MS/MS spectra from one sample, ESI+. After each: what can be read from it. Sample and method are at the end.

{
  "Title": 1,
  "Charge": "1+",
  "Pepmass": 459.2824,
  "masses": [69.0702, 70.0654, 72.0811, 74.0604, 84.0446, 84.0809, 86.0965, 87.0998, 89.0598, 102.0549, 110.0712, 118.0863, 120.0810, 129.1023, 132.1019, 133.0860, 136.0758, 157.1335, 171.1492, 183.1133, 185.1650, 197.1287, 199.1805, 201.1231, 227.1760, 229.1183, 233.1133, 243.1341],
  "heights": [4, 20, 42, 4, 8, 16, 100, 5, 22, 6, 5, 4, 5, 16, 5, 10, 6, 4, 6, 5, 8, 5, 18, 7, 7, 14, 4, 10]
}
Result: Ion formula C21H39N4O7+; adduct and structure open. Likely class: Polypeptides. RT = 118 s.
Peak formulas, by exact mass: 70.0654: C4H8N+; 72.0811: C4H10N+; 74.0604: C3H8NO+; 84.0446: C4H6NO+; 84.0809: C5H10N+; 86.0965: C5H12N+; 89.0598: C4H9O2+; 102.0549: C4H8NO2+; 110.0712: C5H8N3+; 118.0863: C5H12NO2+; 120.0810: C8H10N+; 129.1023: C6H13N2O+; 132.1019: C6H14NO2+; 133.0860: C6H13O3+; 136.0758: C8H10NO+; 171.1492: C9H19N2O+; 183.1133: C9H15N2O2+; 185.1650: C10H21N2O+; 197.1287: C10H17N2O2+; 199.1805: C11H23N2O+; 201.1231: C9H17N2O3+; 227.1760: C12H23N2O2+; 229.1183: C10H17N2O4+; 243.1341: C11H19N2O4+

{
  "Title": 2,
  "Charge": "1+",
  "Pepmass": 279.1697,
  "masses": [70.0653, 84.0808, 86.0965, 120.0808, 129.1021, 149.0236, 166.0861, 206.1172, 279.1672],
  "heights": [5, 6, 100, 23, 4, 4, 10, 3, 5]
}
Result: Putatively H-Leu-Phe-OH (C15H22N2O3, [M+H]+): CC(C)CC(N)C(=O)NC(Cc1ccccc1)C(=O)O Isomers are not excluded. RT = 119 s.
Peak formulas, by exact mass: 70.0653: C4H8N+; 84.0808: C5H10N+ loss of C10H13NO3; 86.0965: C5H12N+ loss of C10H11NO3; 120.0808: C8H10N+ loss of C7H13NO3; 129.1021: C6H13N2O+ loss of C9H10O2; 149.0236: C8H5O3+ loss of C7H18N2; 166.0861: C9H12NO2+ loss of C6H11NO

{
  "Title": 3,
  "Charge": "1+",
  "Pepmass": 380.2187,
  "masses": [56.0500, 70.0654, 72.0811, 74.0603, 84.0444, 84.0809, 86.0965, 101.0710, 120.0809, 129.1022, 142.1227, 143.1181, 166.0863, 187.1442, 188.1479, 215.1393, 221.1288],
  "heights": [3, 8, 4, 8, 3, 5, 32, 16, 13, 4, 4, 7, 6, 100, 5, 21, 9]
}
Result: C19H30N3O5+; most likely C19H29N3O5 as [M+H]+. No structure assigned. Likely class: Polypeptides. RT = 128 s.
Peak formulas, by exact mass: 70.0654: C4H8N+; 74.0603: C3H8NO+; 84.0809: C5H10N+; 86.0965: C5H12N+; 101.0710: C4H9N2O+; 120.0809: C8H10N+; 129.1022: C6H13N2O+; 143.1181: C7H15N2O+; 166.0863: C9H12NO2+; 187.1442: C9H19N2O2+ loss of C10H11NO3; 215.1393: C10H19N2O3+ loss of C9H11NO2; 221.1288: C12H17N2O2+ loss of C7H13NO3
Possible structures for C19H29N3O5 [M+H]+ (probability): 44% Thr-Ile-Phe, CCC(C)C(NC(=O)C(N)C(C)O)C(=O)NC(Cc1ccccc1)C(=O)O; 7% Thr-Leu-Phe, CC(C)CC(NC(=O)C(N)C(C)O)C(=O)NC(Cc1ccccc1)C(=O)O; 49% something else

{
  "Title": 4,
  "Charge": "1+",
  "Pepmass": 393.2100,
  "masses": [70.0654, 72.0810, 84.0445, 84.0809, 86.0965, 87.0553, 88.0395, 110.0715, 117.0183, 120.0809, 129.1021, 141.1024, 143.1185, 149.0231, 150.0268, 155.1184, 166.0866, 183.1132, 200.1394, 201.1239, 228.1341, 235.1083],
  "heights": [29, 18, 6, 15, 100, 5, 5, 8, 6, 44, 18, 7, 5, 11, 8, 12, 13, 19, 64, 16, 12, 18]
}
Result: C19H29N4O5+; most likely C19H28N4O5 as [M+H]+. No structure assigned. RT = 129 s.
Peak formulas, by exact mass: 70.0654: C4H8N+; 72.0810: C4H10N+; 84.0445: C4H6NO+; 84.0809: C5H10N+; 86.0965: C5H12N+; 87.0553: C3H7N2O+; 88.0395: C3H6NO2+; 110.0715: C5H8N3+; 117.0183: C4H5O4+; 120.0809: C8H10N+; 129.1021: C6H13N2O+; 141.1024: C7H13N2O+; 143.1185: C7H15N2O+; 149.0231: C8H5O3+; 155.1184: C8H15N2O+; 166.0866: C9H12NO2+; 183.1132: C9H15N2O2+; 200.1394: C9H18N3O2+ loss of C10H11NO3; 201.1239: C9H17N2O3+ loss of C10H12N2O2; 228.1341: C10H18N3O3+ loss of C9H11NO2; 235.1083: C12H15N2O3+ loss of C7H14N2O2

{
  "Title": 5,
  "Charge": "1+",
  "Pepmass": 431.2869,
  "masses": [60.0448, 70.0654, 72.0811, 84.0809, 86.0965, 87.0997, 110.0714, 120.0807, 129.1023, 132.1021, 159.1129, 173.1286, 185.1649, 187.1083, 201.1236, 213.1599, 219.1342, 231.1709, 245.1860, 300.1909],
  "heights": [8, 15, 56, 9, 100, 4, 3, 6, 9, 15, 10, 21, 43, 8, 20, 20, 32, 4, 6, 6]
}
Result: C20H39N4O6+; most likely C20H38N4O6 as [M+H]+. No structure assigned. Likely class: Polypeptides. RT = 130 s.
Peak formulas, by exact mass: 60.0448: C2H6NO+; 70.0654: C4H8N+; 72.0811: C4H10N+; 84.0809: C5H10N+; 86.0965: C5H12N+; 120.0807: C8H10N+; 129.1023: C6H13N2O+; 132.1021: C6H14NO2+; 159.1129: C7H15N2O2+; 173.1286: C8H17N2O2+; 185.1649: C10H21N2O+; 187.1083: C8H15N2O3+; 201.1236: C9H17N2O3+; 213.1599: C11H21N2O2+; 219.1342: C9H19N2O4+; 245.1860: C12H25N2O3+ loss of C8H14N2O3; 300.1909: C14H26N3O4+ loss of C6H13NO2

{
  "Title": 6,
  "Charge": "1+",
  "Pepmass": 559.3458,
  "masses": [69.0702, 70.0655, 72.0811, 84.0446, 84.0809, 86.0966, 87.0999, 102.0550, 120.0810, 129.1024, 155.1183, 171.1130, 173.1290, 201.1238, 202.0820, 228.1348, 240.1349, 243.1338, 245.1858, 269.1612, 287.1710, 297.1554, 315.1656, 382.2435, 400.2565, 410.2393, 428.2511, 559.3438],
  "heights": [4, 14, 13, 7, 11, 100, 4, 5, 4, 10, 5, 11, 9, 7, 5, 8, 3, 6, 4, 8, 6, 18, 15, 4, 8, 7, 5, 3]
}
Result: C25H47N6O8+; most likely C25H46N6O8 as [M+H]+. No structure assigned. RT = 131 s.
Peak formulas, by exact mass: 70.0655: C4H8N+; 72.0811: C4H10N+; 84.0446: C4H6NO+; 84.0809: C5H10N+; 86.0966: C5H12N+; 102.0550: C4H8NO2+; 120.0810: C8H10N+; 129.1024: C6H13N2O+; 155.1183: C8H15N2O+; 171.1130: C8H15N2O2+; 173.1290: C8H17N2O2+; 201.1238: C9H17N2O3+; 202.0820: C7H12N3O4+; 228.1348: C10H18N3O3+; 287.1710: C12H23N4O4+; 315.1656: C13H23N4O5+; 400.2565: C18H34N5O5+ loss of C7H13NO3; 410.2393: C19H32N5O5+ loss of C6H15NO3; 428.2511: C19H34N5O6+ loss of C6H13NO2; 559.3438: C25H47N6O8+ precursor

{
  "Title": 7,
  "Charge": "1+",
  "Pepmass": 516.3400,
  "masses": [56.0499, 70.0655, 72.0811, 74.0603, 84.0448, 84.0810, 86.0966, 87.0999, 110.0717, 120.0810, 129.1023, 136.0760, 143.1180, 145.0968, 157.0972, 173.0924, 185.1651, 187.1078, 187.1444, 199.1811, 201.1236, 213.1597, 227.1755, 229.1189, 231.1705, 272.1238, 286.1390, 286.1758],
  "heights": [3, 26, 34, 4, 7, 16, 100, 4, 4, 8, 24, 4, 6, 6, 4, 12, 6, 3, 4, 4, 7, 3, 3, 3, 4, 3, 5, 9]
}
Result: C24H46N5O7+; most likely C24H45N5O7 as [M+H]+. No structure assigned. Likely class: Carboxylic acids and derivatives. RT = 133 s.
Peak formulas, by exact mass: 70.0655: C4H8N+; 72.0811: C4H10N+; 74.0603: C3H8NO+; 84.0448: C4H6NO+; 84.0810: C5H10N+; 86.0966: C5H12N+; 120.0810: C8H10N+; 129.1023: C6H13N2O+; 143.1180: C7H15N2O+; 145.0968: C6H13N2O2+; 157.0972: C7H13N2O2+; 173.0924: C7H13N2O3+; 185.1651: C10H21N2O+; 201.1236: C9H17N2O3+; 231.1705: C11H23N2O3+; 286.1390: C12H20N3O5+; 286.1758: C13H24N3O4+

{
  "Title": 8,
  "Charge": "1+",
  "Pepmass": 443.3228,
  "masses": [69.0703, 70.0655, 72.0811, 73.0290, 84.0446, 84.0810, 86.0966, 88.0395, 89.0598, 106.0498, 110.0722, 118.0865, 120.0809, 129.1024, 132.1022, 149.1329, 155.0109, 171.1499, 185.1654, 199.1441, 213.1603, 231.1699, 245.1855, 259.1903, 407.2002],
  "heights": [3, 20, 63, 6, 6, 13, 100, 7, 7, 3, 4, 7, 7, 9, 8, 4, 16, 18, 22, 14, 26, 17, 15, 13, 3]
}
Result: C22H43N4O5+; most likely C22H42N4O5 as [M+H]+. No structure assigned. RT = 139 s.
Peak formulas, by exact mass: 70.0655: C4H8N+; 72.0811: C4H10N+; 73.0290: C3H5O2+; 84.0446: C4H6NO+; 84.0810: C5H10N+; 86.0966: C5H12N+; 88.0395: C3H6NO2+; 110.0722: C5H8N3+; 118.0865: C5H12NO2+; 120.0809: C8H10N+; 129.1024: C6H13N2O+; 132.1022: C6H14NO2+; 171.1499: C9H19N2O+; 185.1654: C10H21N2O+; 199.1441: C10H19N2O2+; 213.1603: C11H21N2O2+; 231.1699: C11H23N2O3+; 245.1855: C12H25N2O3+ loss of C10H18N2O2; 259.1903: C14H27O4+ loss of C8H16N4O

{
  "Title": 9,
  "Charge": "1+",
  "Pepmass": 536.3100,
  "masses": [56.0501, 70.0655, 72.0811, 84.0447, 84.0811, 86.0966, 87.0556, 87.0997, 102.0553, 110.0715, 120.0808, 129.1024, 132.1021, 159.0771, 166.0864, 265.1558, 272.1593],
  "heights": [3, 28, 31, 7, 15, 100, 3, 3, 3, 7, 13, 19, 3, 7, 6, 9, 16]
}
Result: Ion formula C26H42N5O7+; adduct and structure open. RT = 141 s.
Peak formulas, by exact mass: 70.0655: C4H8N+; 72.0811: C4H10N+; 84.0447: C4H6NO+; 84.0811: C5H10N+; 86.0966: C5H12N+; 110.0715: C5H8N3+; 120.0808: C8H10N+; 129.1024: C6H13N2O+; 159.0771: C6H11N2O3+; 166.0864: C9H12NO2+; 265.1558: C14H21N2O3+; 272.1593: C12H22N3O4+

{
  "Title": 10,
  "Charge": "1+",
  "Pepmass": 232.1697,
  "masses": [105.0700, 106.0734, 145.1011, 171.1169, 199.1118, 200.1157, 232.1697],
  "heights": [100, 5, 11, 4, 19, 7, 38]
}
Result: Ion formula C15H22NO+; adduct and structure open. RT = 152 s.
Peak formulas, by exact mass: 105.0700: C8H9+ loss of C7H13NO; 145.1011: C11H13+ loss of C4H9NO; 171.1169: C13H15+ loss of C2H7NO; 232.1697: C15H22NO+ precursor

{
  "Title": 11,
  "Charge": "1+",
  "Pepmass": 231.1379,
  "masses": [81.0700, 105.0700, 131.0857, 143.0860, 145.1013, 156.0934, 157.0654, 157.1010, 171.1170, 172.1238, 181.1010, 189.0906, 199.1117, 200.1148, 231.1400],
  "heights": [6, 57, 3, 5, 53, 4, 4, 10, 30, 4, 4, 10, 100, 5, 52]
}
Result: Ion formula C15H19O2+; adduct and structure open. RT = 152 s.
Peak formulas, by exact mass: 81.0700: C6H9+ loss of C9H10O2; 105.0700: C8H9+ loss of C7H10O2; 143.0860: C11H11+ loss of C4H8O2; 145.1013: C11H13+ loss of C4H6O2; 157.1010: C12H13+ loss of C3H6O2; 171.1170: C13H15+ loss of C2H4O2; 181.1010: C14H13+ loss of CH6O2; 189.0906: C12H13O2+ loss of C3H6; 199.1117: C14H15O+ loss of CH4O; 231.1400: C15H19O2+ precursor

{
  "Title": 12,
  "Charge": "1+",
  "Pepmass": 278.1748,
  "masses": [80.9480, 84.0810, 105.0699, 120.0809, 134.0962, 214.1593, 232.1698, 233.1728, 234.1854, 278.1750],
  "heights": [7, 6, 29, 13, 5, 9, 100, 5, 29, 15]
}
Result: C16H24NO3+; most likely C16H23NO3 as [M+H]+. No structure assigned. RT = 154 s.
Peak formulas, by exact mass: 84.0810: C5H10N+ loss of C11H14O3; 105.0699: C8H9+ loss of C8H15NO3; 120.0809: C8H10N+ loss of C8H14O3; 134.0962: C9H12N+ loss of C7H12O3; 214.1593: C15H20N+ loss of CH2O2 + H2O; 232.1698: C15H22NO+ loss of CH2O2; 234.1854: C15H24NO+ loss of CO2; 278.1750: C16H24NO3+ precursor
Possible structures for C16H23NO3 [M+H]+ (probability): 18% CCCCCC(=O)CNC(Cc1ccccc1)C(=O)O (in silico); 82% something else

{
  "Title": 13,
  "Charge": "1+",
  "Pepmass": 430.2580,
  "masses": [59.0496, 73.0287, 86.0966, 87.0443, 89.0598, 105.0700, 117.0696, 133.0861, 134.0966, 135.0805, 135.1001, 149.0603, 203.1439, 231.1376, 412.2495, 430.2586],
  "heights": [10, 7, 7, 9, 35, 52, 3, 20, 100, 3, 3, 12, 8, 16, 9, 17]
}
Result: Ion formula C25H36NO5+; adduct and structure open. Likely class: Prenol lipids. RT = 164 s.
Peak formulas, by exact mass: 59.0496: C3H7O+; 73.0287: C3H5O2+; 86.0966: C5H12N+; 87.0443: C4H7O2+; 105.0700: C8H9+; 134.0966: C9H12N+; 149.0603: C9H9O2+; 203.1439: C14H19O+; 231.1376: C15H19O2+ loss of C10H17NO3; 412.2495: C25H34NO4+ loss of H2O; 430.2586: C25H36NO5+ precursor

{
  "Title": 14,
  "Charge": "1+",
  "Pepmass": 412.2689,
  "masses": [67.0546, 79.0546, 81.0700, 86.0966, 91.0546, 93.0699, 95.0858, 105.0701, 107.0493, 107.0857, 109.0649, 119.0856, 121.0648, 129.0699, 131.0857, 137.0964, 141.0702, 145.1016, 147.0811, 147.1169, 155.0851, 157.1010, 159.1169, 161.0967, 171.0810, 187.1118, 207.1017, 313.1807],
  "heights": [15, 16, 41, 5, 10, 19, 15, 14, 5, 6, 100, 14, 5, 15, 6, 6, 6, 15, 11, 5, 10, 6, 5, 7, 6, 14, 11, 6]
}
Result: Ion formula C22H38NO6+; adduct and structure open. RT = 166 s.
Peak formulas, by exact mass: 67.0546: C5H7+; 79.0546: C6H7+; 81.0700: C6H9+; 91.0546: C7H7+; 93.0699: C7H9+; 95.0858: C7H11+; 105.0701: C8H9+; 107.0493: C7H7O+; 107.0857: C8H11+; 109.0649: C7H9O+; 119.0856: C9H11+; 121.0648: C8H9O+; 129.0699: C10H9+; 131.0857: C10H11+; 137.0964: C9H13O+; 141.0702: C11H9+; 145.1016: C11H13+; 147.0811: C10H11O+; 147.1169: C11H15+; 155.0851: C12H11+; 157.1010: C12H13+; 159.1169: C12H15+; 161.0967: C11H13O+; 171.0810: C12H11O+; 187.1118: C13H15O+; 207.1017: C12H15O3+; 313.1807: C20H25O3+ loss of C2H13NO3

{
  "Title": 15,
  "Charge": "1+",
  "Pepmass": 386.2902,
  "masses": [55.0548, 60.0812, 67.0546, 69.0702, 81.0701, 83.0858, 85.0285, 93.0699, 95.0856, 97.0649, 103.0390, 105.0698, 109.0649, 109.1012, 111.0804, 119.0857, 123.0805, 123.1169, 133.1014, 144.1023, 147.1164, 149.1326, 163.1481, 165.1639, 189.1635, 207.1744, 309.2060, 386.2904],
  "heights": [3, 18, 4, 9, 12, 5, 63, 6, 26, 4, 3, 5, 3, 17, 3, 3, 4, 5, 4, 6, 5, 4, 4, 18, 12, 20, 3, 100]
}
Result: Fragments are those of a acylcarnitine. Mass fits CAR 14:1;O, C21H39NO5, as [M+H]+. RT = 171 s.
Peak formulas, by exact mass: 55.0548: C4H7+; 60.0812: C3H10N+; 67.0546: C5H7+; 69.0702: C5H9+; 81.0701: C6H9+; 83.0858: C6H11+; 85.0285: C4H5O2+; 93.0699: C7H9+; 95.0856: C7H11+; 97.0649: C6H9O+; 103.0390: C4H7O3+; 105.0698: C8H9+; 109.0649: C7H9O+; 109.1012: C8H13+; 111.0804: C7H11O+; 119.0857: C9H11+; 123.0805: C8H11O+; 123.1169: C9H15+; 133.1014: C10H13+; 144.1023: C7H14NO2+; 147.1164: C11H15+; 149.1326: C11H17+; 163.1481: C12H19+; 165.1639: C12H21+; 189.1635: C14H21+ loss of C7H19NO5; 207.1744: C14H23O+ loss of C7H17NO4; 309.2060: C18H29O4+ loss of C3H11NO; 386.2904: C21H40NO5+ precursor

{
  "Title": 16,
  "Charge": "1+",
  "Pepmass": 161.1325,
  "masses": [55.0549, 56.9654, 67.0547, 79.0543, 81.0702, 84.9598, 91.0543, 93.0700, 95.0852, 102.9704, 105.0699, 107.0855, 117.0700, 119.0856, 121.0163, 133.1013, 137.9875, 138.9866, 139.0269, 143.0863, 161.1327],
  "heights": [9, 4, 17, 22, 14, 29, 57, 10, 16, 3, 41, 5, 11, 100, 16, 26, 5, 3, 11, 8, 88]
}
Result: Ion formula C12H17+; adduct and structure open. RT = 191 s.
Peak formulas, by exact mass: 55.0549: C4H7+ loss of C8H10; 67.0547: C5H7+ loss of C7H10; 79.0543: C6H7+ loss of C6H10; 81.0702: C6H9+ loss of C6H8; 91.0543: C7H7+ loss of C5H10; 93.0700: C7H9+ loss of C5H8; 95.0852: C7H11+ loss of C5H6; 105.0699: C8H9+ loss of C4H8; 107.0855: C8H11+ loss of C4H6; 117.0700: C9H9+ loss of C3H8; 119.0856: C9H11+ loss of C3H6; 133.1013: C10H13+ loss of C2H4; 161.1327: C12H17+ precursor

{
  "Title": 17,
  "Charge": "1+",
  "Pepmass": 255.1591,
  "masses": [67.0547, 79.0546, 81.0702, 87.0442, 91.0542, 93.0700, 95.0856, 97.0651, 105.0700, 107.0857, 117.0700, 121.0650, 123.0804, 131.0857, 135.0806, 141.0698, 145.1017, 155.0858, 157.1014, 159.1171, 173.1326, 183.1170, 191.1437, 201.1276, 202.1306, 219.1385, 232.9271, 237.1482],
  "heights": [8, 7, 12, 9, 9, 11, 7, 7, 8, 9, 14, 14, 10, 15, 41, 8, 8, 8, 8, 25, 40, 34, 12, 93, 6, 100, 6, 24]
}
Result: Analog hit: Isolactarorufin | CC1(C)CC2C(C1)C(C)(O)C13CC1(COC3=O)C2O | [M+H]+ | delta -12.0000 | -C. 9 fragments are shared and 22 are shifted. Ion C14H23O4+, neutral C14H22O4. Treat the relationship as a lead only. RT = 196 s.
Peak formulas, by exact mass: 67.0547: C5H7+ loss of C9H16O4; 79.0546: C6H7+ loss of C8H16O4; 81.0702: C6H9+ loss of C8H14O4; 91.0542: C7H7+ loss of C7H16O4; 93.0700: C7H9+ loss of C7H14O4; 95.0856: C7H11+ loss of C7H12O4; 105.0700: C8H9+ loss of C6H14O4; 107.0857: C8H11+ loss of C6H12O4; 117.0700: C9H9+ loss of C5H14O4; 121.0650: C8H9O+ loss of C6H14O3; 123.0804: C8H11O+ loss of C6H12O3; 131.0857: C10H11+ loss of C4H12O4; 135.0806: C9H11O+ loss of C5H12O3; 141.0698: C11H9+ loss of C3H14O4; 145.1017: C11H13+ loss of C3H10O4; 155.0858: C12H11+ loss of C2H12O4; 157.1014: C12H13+ loss of C2H10O4; 159.1171: C12H15+ loss of C2H8O4; 173.1326: C13H17+ loss of CH6O4; 183.1170: C14H15+ loss of H8O4; 191.1437: C13H19O+ loss of CH2O2 + H2O; 201.1276: C14H17O+ loss of 3 H2O; 219.1385: C14H19O2+ loss of 2 H2O; 237.1482: C14H21O3+ loss of H2O

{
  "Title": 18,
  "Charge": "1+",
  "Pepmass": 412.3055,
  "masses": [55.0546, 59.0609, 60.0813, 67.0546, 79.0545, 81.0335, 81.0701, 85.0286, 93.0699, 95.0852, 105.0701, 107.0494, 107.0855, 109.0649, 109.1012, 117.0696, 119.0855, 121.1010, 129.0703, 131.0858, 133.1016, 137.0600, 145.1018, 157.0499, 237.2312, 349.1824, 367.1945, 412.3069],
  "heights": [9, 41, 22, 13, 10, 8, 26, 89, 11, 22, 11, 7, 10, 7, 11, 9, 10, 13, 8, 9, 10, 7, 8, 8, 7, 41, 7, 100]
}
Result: Fragments are those of a acylcarnitine. Mass fits CAR 16:2;O, C23H41NO5, as [M+H]+. RT = 202 s.
Peak formulas, by exact mass: 55.0546: C4H7+; 60.0813: C3H10N+; 67.0546: C5H7+; 79.0545: C6H7+; 81.0335: C5H5O+; 81.0701: C6H9+; 85.0286: C4H5O2+; 93.0699: C7H9+; 95.0852: C7H11+; 105.0701: C8H9+; 107.0494: C7H7O+; 107.0855: C8H11+; 109.0649: C7H9O+; 109.1012: C8H13+; 117.0696: C9H9+; 119.0855: C9H11+; 121.1010: C9H13+; 129.0703: C10H9+; 131.0858: C10H11+; 133.1016: C10H13+; 137.0600: C8H9O2+; 145.1018: C11H13+; 157.0499: C7H9O4+; 412.3069: C23H42NO5+ precursor

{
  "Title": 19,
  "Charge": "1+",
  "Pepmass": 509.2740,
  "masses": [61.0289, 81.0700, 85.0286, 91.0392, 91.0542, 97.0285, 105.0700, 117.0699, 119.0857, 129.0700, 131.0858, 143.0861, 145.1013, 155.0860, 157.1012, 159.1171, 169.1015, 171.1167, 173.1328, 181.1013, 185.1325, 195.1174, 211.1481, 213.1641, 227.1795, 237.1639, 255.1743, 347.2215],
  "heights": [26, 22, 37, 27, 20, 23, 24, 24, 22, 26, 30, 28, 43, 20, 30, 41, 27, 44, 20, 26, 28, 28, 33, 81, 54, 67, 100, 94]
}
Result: Ion formula C27H41O9+; adduct and structure open. RT = 205 s.
Peak formulas, by exact mass: 61.0289: C2H5O2+; 81.0700: C6H9+; 85.0286: C4H5O2+; 91.0392: C3H7O3+; 91.0542: C7H7+; 97.0285: C5H5O2+; 105.0700: C8H9+; 117.0699: C9H9+; 119.0857: C9H11+; 129.0700: C10H9+; 131.0858: C10H11+; 143.0861: C11H11+; 145.1013: C11H13+; 155.0860: C12H11+; 157.1012: C12H13+; 159.1171: C12H15+; 169.1015: C13H13+; 171.1167: C13H15+; 173.1328: C13H17+; 181.1013: C14H13+; 185.1325: C14H17+; 195.1174: C15H15+; 211.1481: C16H19+; 213.1641: C16H21+; 227.1795: C17H23+; 237.1639: C18H21+; 255.1743: C18H23O+; 347.2215: C21H31O4+ loss of C6H10O5

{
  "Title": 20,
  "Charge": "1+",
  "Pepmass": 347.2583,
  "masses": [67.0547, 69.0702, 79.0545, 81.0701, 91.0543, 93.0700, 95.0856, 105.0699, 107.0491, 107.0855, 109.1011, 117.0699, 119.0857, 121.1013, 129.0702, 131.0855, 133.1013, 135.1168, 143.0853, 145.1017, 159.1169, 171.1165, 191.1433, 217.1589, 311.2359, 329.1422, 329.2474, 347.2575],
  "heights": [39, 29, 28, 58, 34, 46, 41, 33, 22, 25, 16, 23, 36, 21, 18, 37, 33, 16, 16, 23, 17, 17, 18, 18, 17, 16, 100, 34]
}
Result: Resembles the [M+H-2H2O]+ spectrum of FA 18:2;O3 (m/z 293.2111); the precursor differs by +C4H6. 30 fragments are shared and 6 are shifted. That gives C22H35O3+. The link is tentative. RT = 218 s.
Peak formulas, by exact mass: 67.0547: C5H7+; 69.0702: C5H9+; 79.0545: C6H7+; 81.0701: C6H9+; 91.0543: C7H7+; 93.0700: C7H9+; 95.0856: C7H11+; 105.0699: C8H9+; 107.0491: C7H7O+; 107.0855: C8H11+; 109.1011: C8H13+; 117.0699: C9H9+; 119.0857: C9H11+; 121.1013: C9H13+; 131.0855: C10H11+; 133.1013: C10H13+; 135.1168: C10H15+; 145.1017: C11H13+; 159.1169: C12H15+ loss of C10H20O3; 171.1165: C13H15+ loss of C9H20O3; 191.1433: C13H19O+ loss of C9H16O2; 217.1589: C15H21O+ loss of C7H14O2; 311.2359: C22H31O+ loss of 2 H2O; 329.2474: C22H33O2+ loss of H2O; 347.2575: C22H35O3+ precursor

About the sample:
Source given for the study: environmental samples
MS platform: Q Exactive
Study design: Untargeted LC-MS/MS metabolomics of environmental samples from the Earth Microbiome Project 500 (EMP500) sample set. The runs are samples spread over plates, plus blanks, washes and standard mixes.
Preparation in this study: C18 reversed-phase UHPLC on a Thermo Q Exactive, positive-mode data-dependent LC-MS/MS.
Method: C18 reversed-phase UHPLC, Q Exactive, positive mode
Study: EMP 500 Metabolomics
Keywords: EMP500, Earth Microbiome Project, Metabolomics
